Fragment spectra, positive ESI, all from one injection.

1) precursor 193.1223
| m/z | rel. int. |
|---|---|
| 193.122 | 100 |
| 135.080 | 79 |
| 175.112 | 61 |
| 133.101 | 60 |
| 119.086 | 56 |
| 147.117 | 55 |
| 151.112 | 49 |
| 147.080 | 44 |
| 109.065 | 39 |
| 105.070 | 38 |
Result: Ion formula C12H17O2+; adduct and structure open. Confidence 1.00. Eluted at 5.0 min.
Assigned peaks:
  m/z 193.122 precursor
  m/z 175.112 C12H15O+ loss of H2O
  m/z 151.112 C10H15O+ loss of C2H2O
  m/z 147.117 C11H15+ loss of CH2O2
  m/z 147.080 C10H11O+ loss of C2H6O
  m/z 135.080 C9H11O+ loss of C3H6O
  m/z 133.101 C10H13+ loss of C2H4O2
  m/z 119.086 C9H11+ loss of C3H6O2
  m/z 109.065 C7H9O+ loss of C5H8O
  m/z 105.070 C8H9+ loss of C4H8O2

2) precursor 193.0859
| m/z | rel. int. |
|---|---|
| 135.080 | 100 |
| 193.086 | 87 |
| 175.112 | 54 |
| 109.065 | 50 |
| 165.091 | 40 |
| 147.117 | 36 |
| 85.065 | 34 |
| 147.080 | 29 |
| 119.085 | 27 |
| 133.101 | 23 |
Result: Ion formula C11H13O3+; adduct and structure open. Confidence 1.00. Eluted at 4.9 min.
Assigned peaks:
  m/z 193.086 precursor
  m/z 165.091 C10H13O2+ loss of CO
  m/z 147.080 C10H11O+ loss of CH2O2
  m/z 135.080 C9H11O+ loss of C2H2O2
  m/z 119.085 C9H11+ loss of C2H2O3
  m/z 109.065 C7H9O+ loss of C4H4O2
  m/z 85.065 C5H9O+

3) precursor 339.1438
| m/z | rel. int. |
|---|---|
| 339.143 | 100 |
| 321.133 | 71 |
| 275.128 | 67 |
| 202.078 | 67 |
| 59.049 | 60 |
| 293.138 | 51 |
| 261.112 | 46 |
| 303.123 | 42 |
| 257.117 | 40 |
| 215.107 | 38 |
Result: Likely formula C17H22O7 ([M+H]+, ion C17H23O7+). Confidence 0.89. Eluted at 4.7 min.
Assigned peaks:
  m/z 339.143 precursor
  m/z 321.133 C17H21O6+ loss of H2O
  m/z 303.123 C17H19O5+ loss of 2 H2O
  m/z 293.138 C16H21O5+ loss of CH2O2
  m/z 275.128 C16H19O4+ loss of CH2O2 + H2O
  m/z 261.112 C15H17O4+ loss of C2H6O3
  m/z 257.117 C16H17O3+ loss of CH6O4
  m/z 215.107 C14H15O2+
  m/z 59.049 C3H7O+

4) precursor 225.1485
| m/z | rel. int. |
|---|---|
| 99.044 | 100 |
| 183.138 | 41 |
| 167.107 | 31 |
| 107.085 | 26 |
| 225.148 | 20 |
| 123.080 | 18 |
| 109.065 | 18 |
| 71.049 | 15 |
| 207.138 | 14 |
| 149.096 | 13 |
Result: Ion formula C13H21O3+; adduct and structure open. Confidence 1.00. Eluted at 4.9 min.
Assigned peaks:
  m/z 225.148 precursor
  m/z 207.138 C13H19O2+ loss of H2O
  m/z 183.138 C11H19O2+ loss of C2H2O
  m/z 167.107 C10H15O2+ loss of C3H6O
  m/z 149.096 C10H13O+ loss of C3H8O2
  m/z 109.065 C7H9O+
  m/z 107.085 C8H11+
  m/z 99.044 C5H7O2+
  m/z 71.049 C4H7O+

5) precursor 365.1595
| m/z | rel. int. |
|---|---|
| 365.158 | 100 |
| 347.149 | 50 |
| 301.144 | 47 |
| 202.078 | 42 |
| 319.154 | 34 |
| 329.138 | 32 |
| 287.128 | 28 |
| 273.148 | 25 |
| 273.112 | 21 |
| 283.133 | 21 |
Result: Likely formula C19H24O7 ([M+H]+, ion C19H25O7+). Confidence 0.91. Eluted at 5.0 min.
Assigned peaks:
  m/z 365.158 precursor
  m/z 347.149 C19H23O6+ loss of H2O
  m/z 329.138 C19H21O5+ loss of 2 H2O
  m/z 319.154 C18H23O5+ loss of CH2O2
  m/z 301.144 C18H21O4+ loss of CH2O2 + H2O
  m/z 287.128 C17H19O4+ loss of C2H6O3
  m/z 283.133 C18H19O3+ loss of CH6O4
  m/z 273.148 C17H21O3+ loss of C2H4O4
  m/z 273.112 C16H17O4+ loss of C3H8O3

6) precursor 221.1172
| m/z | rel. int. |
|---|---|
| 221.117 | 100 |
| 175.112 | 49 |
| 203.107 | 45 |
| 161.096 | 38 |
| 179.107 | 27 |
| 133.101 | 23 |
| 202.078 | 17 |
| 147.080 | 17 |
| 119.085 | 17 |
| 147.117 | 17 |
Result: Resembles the [M+H-H2O]+ spectrum of artemisinin (CC1CCC2C(C)C(=O)OC3OC4(C)CCC1C32OO4, m/z 265.1434); the precursor differs by -C2H4O. That gives C13H17O3+. Treat the relationship as a lead only. Eluted at 4.8 min.
Assigned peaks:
  m/z 221.117 precursor
  m/z 203.107 C13H15O2+ loss of H2O
  m/z 179.107 C11H15O2+ loss of C2H2O
  m/z 175.112 C12H15O+ loss of CH2O2
  m/z 161.096 C11H13O+ loss of C2H4O2
  m/z 147.117 C11H15+ loss of C2H2O3
  m/z 147.080 C10H11O+ loss of C3H6O2
  m/z 133.101 C10H13+ loss of C3H4O3
  m/z 119.085 C9H11+

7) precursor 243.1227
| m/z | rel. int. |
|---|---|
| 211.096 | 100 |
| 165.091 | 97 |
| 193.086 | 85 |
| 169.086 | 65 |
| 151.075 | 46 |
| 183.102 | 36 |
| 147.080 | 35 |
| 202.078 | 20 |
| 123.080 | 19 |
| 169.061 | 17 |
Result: Likely formula C12H18O5 ([M+H]+, ion C12H19O5+). Confidence 0.97. Eluted at 4.9 min.
Assigned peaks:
  m/z 211.096 C11H15O4+ loss of CH4O
  m/z 193.086 C11H13O3+ loss of CH6O2
  m/z 183.102 C10H15O3+ loss of C2H4O2
  m/z 169.086 C9H13O3+ loss of C3H6O2
  m/z 165.091 C10H13O2+ loss of C2H6O3
  m/z 151.075 C9H11O2+ loss of C3H8O3
  m/z 147.080 C10H11O+ loss of C2H8O4

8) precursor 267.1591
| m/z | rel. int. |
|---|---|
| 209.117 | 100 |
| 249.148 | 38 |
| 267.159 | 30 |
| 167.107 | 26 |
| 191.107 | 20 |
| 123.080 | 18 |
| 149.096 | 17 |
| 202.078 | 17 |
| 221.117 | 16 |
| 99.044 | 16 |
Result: Ion formula C15H23O4+; adduct and structure open. Confidence 1.00. Eluted at 5.0 min.
Assigned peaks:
  m/z 267.159 precursor
  m/z 249.148 C15H21O3+ loss of H2O
  m/z 221.117 C13H17O3+ loss of C2H6O
  m/z 209.117 C12H17O3+ loss of C3H6O
  m/z 191.107 C12H15O2+ loss of C3H8O2
  m/z 167.107 C10H15O2+
  m/z 149.096 C10H13O+
  m/z 99.044 C5H7O2+

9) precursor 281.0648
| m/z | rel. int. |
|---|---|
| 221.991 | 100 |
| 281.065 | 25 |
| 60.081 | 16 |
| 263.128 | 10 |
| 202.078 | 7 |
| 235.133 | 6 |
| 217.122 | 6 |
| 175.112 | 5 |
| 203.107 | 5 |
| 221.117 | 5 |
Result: Ion formula C13H18BrN2+; adduct and structure open. Confidence 0.99. Eluted at 4.9 min.
Possible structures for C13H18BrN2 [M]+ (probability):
  2-(5-bromo-1H-indol-3-yl)ethyl-trimethylazanium, C[N+](C)(C)CCc1c[nH]c2ccc(Br)cc12 0.07
  C[N+](C)(C)CCc1c[nH]c2cc(Br)ccc12 (in silico) 0.06
  something else 0.87
Assigned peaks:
  m/z 281.065 precursor
  m/z 221.991 C10H9BrN+ loss of C3H9N
  m/z 60.081 C3H10N+

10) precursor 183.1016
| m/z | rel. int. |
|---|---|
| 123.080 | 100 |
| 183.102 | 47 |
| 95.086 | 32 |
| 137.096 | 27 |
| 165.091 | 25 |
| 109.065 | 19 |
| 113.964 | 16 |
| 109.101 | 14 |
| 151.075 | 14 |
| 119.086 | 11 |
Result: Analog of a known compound (COc1ccc(OC)c(CCN)c1); mass difference +0.9840, +O -HN. Formula C10H14O3, [M+H]+. The link is tentative. Eluted at 4.8 min.
Assigned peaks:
  m/z 183.102 precursor
  m/z 165.091 C10H13O2+ loss of H2O
  m/z 151.075 C9H11O2+ loss of CH4O
  m/z 119.086 C9H11+ loss of CH2O2 + H2O
  m/z 109.101 C8H13+ loss of C2H2O3
  m/z 109.065 C7H9O+ loss of C3H6O2
  m/z 95.086 C7H11+ loss of C3H4O3

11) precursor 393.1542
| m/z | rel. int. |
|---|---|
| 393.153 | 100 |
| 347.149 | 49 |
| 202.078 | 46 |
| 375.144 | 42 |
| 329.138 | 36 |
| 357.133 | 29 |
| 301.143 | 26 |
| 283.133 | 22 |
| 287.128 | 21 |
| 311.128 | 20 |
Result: Ion formula C20H25O8+; adduct and structure open. Confidence 1.00. Eluted at 4.8 min.
Assigned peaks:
  m/z 393.153 precursor
  m/z 375.144 C20H23O7+ loss of H2O
  m/z 357.133 C20H21O6+ loss of 2 H2O
  m/z 347.149 C19H23O6+ loss of CH2O2
  m/z 329.138 C19H21O5+ loss of CH2O2 + H2O
  m/z 311.128 C19H19O4+ loss of CH6O4
  m/z 301.143 C18H21O4+ loss of C2H4O4
  m/z 287.128 C17H19O4+
  m/z 283.133 C18H19O3+

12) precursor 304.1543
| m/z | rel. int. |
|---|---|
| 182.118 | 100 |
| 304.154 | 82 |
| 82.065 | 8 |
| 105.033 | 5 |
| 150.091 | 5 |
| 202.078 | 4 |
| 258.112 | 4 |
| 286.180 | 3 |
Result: Putatively Cocaine (C17H21NO4, [M+H]+): COC(=O)C1C(OC(=O)c2ccccc2)CC2CCC1N2C. Compound class: Benzenoids > Benzene and substituted derivatives. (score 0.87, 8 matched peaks). Eluted at 4.6 min.
Assigned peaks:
  m/z 304.154 precursor
  m/z 182.118 C10H16NO2+ (piece *C1CC2CCC(C1C(=O)OC)N2C)
  m/z 150.091 C9H12NO+
  m/z 105.033 C7H5O+ benzoyl
  m/z 82.065 C5H8N+

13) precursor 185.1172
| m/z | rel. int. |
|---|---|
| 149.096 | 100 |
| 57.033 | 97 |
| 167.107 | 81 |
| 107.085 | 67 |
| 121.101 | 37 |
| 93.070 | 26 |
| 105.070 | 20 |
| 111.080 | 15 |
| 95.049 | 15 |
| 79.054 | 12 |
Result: Likely formula C10H16O3 ([M+H]+, ion C10H17O3+). Confidence 0.82. Eluted at 5.0 min.
Assigned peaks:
  m/z 167.107 C10H15O2+ loss of H2O
  m/z 149.096 C10H13O+ loss of 2 H2O
  m/z 111.080 C7H11O+ loss of C3H6O2
  m/z 107.085 C8H11+ loss of C2H6O3
  m/z 105.070 C8H9+ loss of C2H8O3
  m/z 95.049 C6H7O+ loss of C4H10O2
  m/z 93.070 C7H9+ loss of C3H8O3
  m/z 79.054 C6H7+
  m/z 57.033 C3H5O+

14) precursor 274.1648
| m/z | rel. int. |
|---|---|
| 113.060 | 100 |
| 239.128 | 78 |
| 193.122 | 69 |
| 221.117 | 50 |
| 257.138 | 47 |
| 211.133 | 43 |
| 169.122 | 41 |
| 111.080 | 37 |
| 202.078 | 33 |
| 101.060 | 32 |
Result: Ion formula C13H24NO5+; adduct and structure open. Confidence 1.00. Eluted at 4.8 min.
Assigned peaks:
  m/z 257.138 C13H21O5+ loss of NH3
  m/z 239.128 C13H19O4+ loss of H2O + NH3
  m/z 221.117 C13H17O3+ loss of 2 H2O + NH3
  m/z 211.133 C12H19O3+ loss of CH5NO2
  m/z 193.122 C12H17O2+ loss of CH7NO3
  m/z 169.122 C10H17O2+
  m/z 113.060 C6H9O2+
  m/z 111.080 C7H11O+
  m/z 101.060 C5H9O2+

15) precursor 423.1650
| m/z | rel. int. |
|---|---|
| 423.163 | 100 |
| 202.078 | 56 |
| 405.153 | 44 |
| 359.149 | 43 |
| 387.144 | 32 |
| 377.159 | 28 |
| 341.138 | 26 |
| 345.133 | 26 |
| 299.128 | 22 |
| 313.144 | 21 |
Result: Likely formula C21H26O9 ([M+H]+, ion C21H27O9+). Confidence 0.73. Eluted at 4.7 min.
Assigned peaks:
  m/z 423.163 precursor
  m/z 405.153 C21H25O8+ loss of H2O
  m/z 387.144 C21H23O7+ loss of 2 H2O
  m/z 377.159 C20H25O7+ loss of CH2O2
  m/z 359.149 C20H23O6+ loss of CH2O2 + H2O
  m/z 345.133 C19H21O6+ loss of C2H6O3
  m/z 341.138 C20H21O5+ loss of CH6O4
  m/z 313.144 C19H21O4+
  m/z 299.128 C18H19O4+

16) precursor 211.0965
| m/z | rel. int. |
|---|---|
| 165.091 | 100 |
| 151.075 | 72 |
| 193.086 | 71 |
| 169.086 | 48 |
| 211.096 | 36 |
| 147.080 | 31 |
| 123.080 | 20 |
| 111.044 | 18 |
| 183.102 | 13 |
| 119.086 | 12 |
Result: Ion formula C11H15O4+; adduct and structure open. Confidence 1.00. Eluted at 4.9 min.
Assigned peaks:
  m/z 211.096 precursor
  m/z 193.086 C11H13O3+ loss of H2O
  m/z 183.102 C10H15O3+ loss of CO
  m/z 169.086 C9H13O3+ loss of C2H2O
  m/z 165.091 C10H13O2+ loss of CH2O2
  m/z 151.075 C9H11O2+ loss of C2H4O2
  m/z 147.080 C10H11O+ loss of CH2O2 + H2O
  m/z 119.086 C9H11+ loss of C2H4O4
  m/z 111.044 C6H7O2+

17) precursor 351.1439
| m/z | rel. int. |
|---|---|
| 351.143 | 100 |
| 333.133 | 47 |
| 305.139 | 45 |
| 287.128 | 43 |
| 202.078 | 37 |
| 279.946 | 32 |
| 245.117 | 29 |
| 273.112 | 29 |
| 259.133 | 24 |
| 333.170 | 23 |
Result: Likely formula C18H22O7 ([M+H]+, ion C18H23O7+). Confidence 0.85. Eluted at 5.0 min.
Assigned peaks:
  m/z 351.143 precursor
  m/z 333.133 C18H21O6+ loss of H2O
  m/z 305.139 C17H21O5+ loss of CH2O2
  m/z 287.128 C17H19O4+ loss of CH2O2 + H2O
  m/z 273.112 C16H17O4+ loss of C2H6O3
  m/z 259.133 C16H19O3+ loss of C2H4O4
  m/z 245.117 C15H17O3+

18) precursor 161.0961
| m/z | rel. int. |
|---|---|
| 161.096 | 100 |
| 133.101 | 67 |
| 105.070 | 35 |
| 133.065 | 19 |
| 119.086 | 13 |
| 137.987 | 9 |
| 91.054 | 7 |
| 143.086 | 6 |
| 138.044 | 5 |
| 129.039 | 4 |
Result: Ion formula C11H13O+; adduct and structure open. May be an in-source fragment. Confidence 1.00. Eluted at 4.7 min.
Assigned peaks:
  m/z 161.096 precursor
  m/z 143.086 C11H11+ loss of H2O
  m/z 133.101 C10H13+ loss of CO
  m/z 133.065 C9H9O+ loss of C2H4
  m/z 119.086 C9H11+ loss of C2H2O
  m/z 105.070 C8H9+ loss of C3H4O
  m/z 91.054 C7H7+ loss of C4H6O

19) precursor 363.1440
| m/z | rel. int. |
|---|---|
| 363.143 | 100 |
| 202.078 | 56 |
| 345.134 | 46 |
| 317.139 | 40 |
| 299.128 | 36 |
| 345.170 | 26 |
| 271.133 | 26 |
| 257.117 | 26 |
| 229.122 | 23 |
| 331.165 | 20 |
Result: Ion formula C19H23O7+; adduct and structure open. Confidence 1.00. Eluted at 4.8 min.
Assigned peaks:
  m/z 363.143 precursor
  m/z 345.134 C19H21O6+ loss of H2O
  m/z 317.139 C18H21O5+ loss of CH2O2
  m/z 299.128 C18H19O4+ loss of CH2O2 + H2O
  m/z 271.133 C17H19O3+ loss of C2H4O4
  m/z 257.117 C16H17O3+
  m/z 229.122 C15H17O2+

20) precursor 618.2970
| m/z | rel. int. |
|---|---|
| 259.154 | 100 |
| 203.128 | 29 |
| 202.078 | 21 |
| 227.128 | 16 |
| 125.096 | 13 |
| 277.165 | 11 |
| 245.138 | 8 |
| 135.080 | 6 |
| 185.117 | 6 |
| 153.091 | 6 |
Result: Likely formula C25H44O16 ([M+NH4]+, ion C25H48NO16+). Confidence 0.96. Eluted at 4.7 min.
Assigned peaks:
  m/z 277.165 C13H25O6+
  m/z 259.154 C13H23O5+
  m/z 245.138 C12H21O5+
  m/z 227.128 C12H19O4+
  m/z 203.128 C10H19O4+
  m/z 185.117 C10H17O3+
  m/z 153.091 C9H13O2+
  m/z 135.080 C9H11O+
  m/z 125.096 C8H13O+

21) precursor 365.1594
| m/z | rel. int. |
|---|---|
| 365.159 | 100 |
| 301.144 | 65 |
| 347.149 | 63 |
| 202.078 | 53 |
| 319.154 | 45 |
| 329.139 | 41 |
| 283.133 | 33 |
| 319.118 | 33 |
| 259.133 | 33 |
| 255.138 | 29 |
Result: Likely formula C19H24O7 ([M+H]+, ion C19H25O7+). Confidence 0.91. Eluted at 4.6 min.
Assigned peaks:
  m/z 365.159 precursor
  m/z 347.149 C19H23O6+ loss of H2O
  m/z 329.139 C19H21O5+ loss of 2 H2O
  m/z 319.154 C18H23O5+ loss of CH2O2
  m/z 319.118 C17H19O6+ loss of C2H6O
  m/z 301.144 C18H21O4+ loss of CH2O2 + H2O
  m/z 283.133 C18H19O3+ loss of CH6O4
  m/z 259.133 C16H19O3+
  m/z 255.138 C17H19O2+

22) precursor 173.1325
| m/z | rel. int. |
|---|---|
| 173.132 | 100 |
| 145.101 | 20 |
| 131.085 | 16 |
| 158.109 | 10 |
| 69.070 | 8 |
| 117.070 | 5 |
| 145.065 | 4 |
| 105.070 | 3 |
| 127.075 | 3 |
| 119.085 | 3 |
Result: Ion formula C13H17+; adduct and structure open. Confidence 1.00. Eluted at 4.9 min.
Assigned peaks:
  m/z 173.132 precursor
  m/z 158.109 C12H14+•
  m/z 145.101 C11H13+ loss of C2H4
  m/z 131.085 C10H11+ loss of C3H6
  m/z 119.085 C9H11+ loss of C4H6
  m/z 117.070 C9H9+ loss of C4H8
  m/z 105.070 C8H9+ loss of C5H8
  m/z 69.070 C5H9+

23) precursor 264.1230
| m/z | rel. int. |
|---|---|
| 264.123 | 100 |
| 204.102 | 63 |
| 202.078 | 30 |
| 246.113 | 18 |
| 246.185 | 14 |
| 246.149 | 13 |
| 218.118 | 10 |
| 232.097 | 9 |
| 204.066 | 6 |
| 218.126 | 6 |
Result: Ion formula C14H18NO4+; adduct and structure open. Confidence 0.98. Eluted at 4.9 min.
Assigned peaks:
  m/z 264.123 precursor
  m/z 246.113 C14H16NO3+ loss of H2O
  m/z 232.097 C13H14NO3+ loss of CH4O
  m/z 218.118 C13H16NO2+ loss of CH2O2
  m/z 204.102 C12H14NO2+ loss of C2H4O2
  m/z 204.066 C11H10NO3+ loss of C3H8O

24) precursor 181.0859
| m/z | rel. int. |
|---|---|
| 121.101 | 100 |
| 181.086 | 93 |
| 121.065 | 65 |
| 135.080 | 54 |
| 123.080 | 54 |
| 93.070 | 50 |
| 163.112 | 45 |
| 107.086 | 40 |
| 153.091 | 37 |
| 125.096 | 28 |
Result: Ion formula C10H13O3+; adduct and structure open. Confidence 1.00. Eluted at 5.0 min.
Assigned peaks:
  m/z 181.086 precursor
  m/z 153.091 C9H13O2+ loss of CO
  m/z 135.080 C9H11O+ loss of CH2O2
  m/z 125.096 C8H13O+ loss of C2O2
  m/z 121.065 C8H9O+ loss of C2H4O2
  m/z 107.086 C8H11+ loss of C2H2O3
  m/z 93.070 C7H9+ loss of C3H4O3

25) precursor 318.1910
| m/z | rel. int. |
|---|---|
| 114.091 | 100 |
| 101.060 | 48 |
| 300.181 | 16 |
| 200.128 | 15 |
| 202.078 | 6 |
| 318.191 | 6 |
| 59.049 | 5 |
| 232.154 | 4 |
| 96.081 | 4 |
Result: Likely formula C15H27NO6 ([M+H]+, ion C15H28NO6+). Class: Fatty Acyls. Confidence 0.99. Eluted at 4.9 min.
Assigned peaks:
  m/z 318.191 precursor
  m/z 300.181 C15H26NO5+ loss of H2O
  m/z 232.154 C11H22NO4+ loss of C4H6O2
  m/z 200.128 C10H18NO3+
  m/z 114.091 C6H12NO+
  m/z 101.060 C5H9O2+
  m/z 96.081 C6H10N+
  m/z 59.049 C3H7O+

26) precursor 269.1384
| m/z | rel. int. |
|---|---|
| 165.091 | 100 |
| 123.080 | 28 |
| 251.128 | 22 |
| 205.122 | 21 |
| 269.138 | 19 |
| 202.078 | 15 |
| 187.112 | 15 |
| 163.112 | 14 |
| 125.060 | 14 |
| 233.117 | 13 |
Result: Ion formula C14H21O5+; adduct and structure open. Confidence 1.00. Eluted at 4.7 min.
Assigned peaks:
  m/z 269.138 precursor
  m/z 251.128 C14H19O4+ loss of H2O
  m/z 233.117 C14H17O3+ loss of 2 H2O
  m/z 205.122 C13H17O2+ loss of CH2O2 + H2O
  m/z 187.112 C13H15O+ loss of CH6O4
  m/z 165.091 C10H13O2+
  m/z 163.112 C11H15O+
  m/z 125.060 C7H9O2+

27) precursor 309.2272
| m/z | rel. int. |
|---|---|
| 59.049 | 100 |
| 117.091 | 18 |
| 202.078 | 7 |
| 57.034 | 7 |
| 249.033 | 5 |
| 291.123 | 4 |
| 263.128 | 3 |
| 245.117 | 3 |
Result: Likely formula C15H32O6 ([M+H]+, ion C15H33O6+). Confidence 0.95. Eluted at 5.0 min.
Possible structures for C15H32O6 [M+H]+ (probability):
  PPG (5), CC(O)COC(C)COC(C)COC(C)COC(C)CO 0.28
  CC(O)COCC(C)OC(C)COCC(C)OC(C)CO 0.08
  CC(O)COC(C)COCC(C)OCC(C)OCC(C)O 0.04
  OCCCOCCCOCCCOCCCOCCCO 0.03
  something else 0.57
Assigned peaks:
  m/z 117.091 C6H13O2+
  m/z 59.049 C3H7O+
  m/z 57.034 C3H5O+

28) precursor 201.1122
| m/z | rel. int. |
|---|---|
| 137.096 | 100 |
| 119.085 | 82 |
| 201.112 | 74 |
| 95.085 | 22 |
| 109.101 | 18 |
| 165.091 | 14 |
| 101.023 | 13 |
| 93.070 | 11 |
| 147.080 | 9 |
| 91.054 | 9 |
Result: Ion formula C10H17O4+; adduct and structure open. Confidence 1.00. Eluted at 4.7 min.
Assigned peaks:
  m/z 201.112 precursor
  m/z 165.091 C10H13O2+ loss of 2 H2O
  m/z 147.080 C10H11O+ loss of 3 H2O
  m/z 119.085 C9H11+ loss of CH6O4
  m/z 109.101 C8H13+ loss of C2H4O4
  m/z 101.023 C4H5O3+
  m/z 95.085 C7H11+
  m/z 93.070 C7H9+
  m/z 91.054 C7H7+

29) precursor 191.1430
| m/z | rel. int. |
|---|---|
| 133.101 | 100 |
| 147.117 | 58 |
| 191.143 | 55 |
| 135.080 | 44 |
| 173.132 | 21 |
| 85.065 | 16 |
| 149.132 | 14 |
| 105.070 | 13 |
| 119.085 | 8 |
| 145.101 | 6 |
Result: Ion formula C13H19O+; adduct and structure open. Confidence 1.00. Eluted at 4.8 min.
Assigned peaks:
  m/z 191.143 precursor
  m/z 173.132 C13H17+ loss of H2O
  m/z 149.132 C11H17+ loss of C2H2O
  m/z 147.117 C11H15+ loss of C2H4O
  m/z 145.101 C11H13+ loss of C2H6O
  m/z 135.080 C9H11O+ loss of C4H8
  m/z 133.101 C10H13+ loss of C3H6O
  m/z 119.085 C9H11+ loss of C4H8O
  m/z 105.070 C8H9+ loss of C5H10O
  m/z 85.065 C5H9O+

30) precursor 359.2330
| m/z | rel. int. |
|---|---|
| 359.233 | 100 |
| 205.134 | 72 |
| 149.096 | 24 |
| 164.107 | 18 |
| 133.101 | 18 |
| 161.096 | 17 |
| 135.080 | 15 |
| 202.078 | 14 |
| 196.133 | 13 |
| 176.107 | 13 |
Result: Ion formula C21H31N2O3+; adduct and structure open. Confidence 0.93. Eluted at 5.0 min.
Assigned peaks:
  m/z 359.233 precursor
  m/z 205.134 C12H17N2O+
  m/z 196.133 C11H18NO2+
  m/z 176.107 C11H14NO+
  m/z 164.107 C10H14NO+
  m/z 161.096 C11H13O+
  m/z 149.096 C10H13O+
  m/z 135.080 C9H11O+
  m/z 133.101 C10H13+

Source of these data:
Instrument: Orbitrap Exploris 120
Preparation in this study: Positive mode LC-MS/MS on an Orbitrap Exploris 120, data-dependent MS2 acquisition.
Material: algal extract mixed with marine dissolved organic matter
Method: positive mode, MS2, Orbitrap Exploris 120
Study: DOM Interlab LCMS Study - Lab 19
